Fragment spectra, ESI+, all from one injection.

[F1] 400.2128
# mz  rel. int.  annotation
83.0497  63  C5H7O+
105.0686  51
119.0861  130  C9H11+
120.0852  59
133.0644  892  C9H9O+
142.0777  41
151.0710  42
159.1180  187  C12H15+
169.1031  65
187.1125  307  C13H15O+
233.1173  1000  C14H17O3+
249.1112  141  C14H17O4+
337.1817  113  C22H25O3+
383.1867  255  C23H27O5+
400.2103  349  C23H30NO5+ precursor
Result: Ion C23H30NO5+, likely [M+NH4]+ of C23H26O5; structure open. It comes off at 1.1 min.

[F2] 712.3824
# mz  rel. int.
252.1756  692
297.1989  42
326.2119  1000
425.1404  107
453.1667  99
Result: No annotation. It comes off at 0.6 min.

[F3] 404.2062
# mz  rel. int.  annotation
105.0711  429  C8H9+
121.0659  294  C8H9O+
129.0546  48  C6H9O3+
147.0650  59  C6H11O4+
267.1233  167  C14H19O5+
387.1811  1000  C22H27O6+
404.2043  229  C22H30NO6+ precursor
Result: Ion C22H30NO6+, likely [M+NH4]+ of C22H26O6; structure open. It comes off at 0.5 min.
Candidates for C22H26O6 [M+NH4]+, with the chance of each: 0.47 Cc1ccc(C2OC3COC(c4ccc(C)cc4)OC3C(C(O)CO)O2)cc1 | 0.06 Cc1cccc(C2OC3COC(c4cccc(C)c4)OC3C(C(O)CO)O2)c1 | 0.05 Cc1ccccc1C1OC2COC(c3ccccc3C)OC2C(C(O)CO)O1 | 0.04 Cc1ccc(C2OCC(C3OC(c4ccc(C)cc4)OC3C(O)CO)O2)cc1 | 0.38 other

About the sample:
Source: Homo sapiens
Sample: method: positive mode; time: baseline; material: serum; treatment: before aromatase inhibitor therapy; clinical group: stopped therapy within 6 months due to arthralgia
Project: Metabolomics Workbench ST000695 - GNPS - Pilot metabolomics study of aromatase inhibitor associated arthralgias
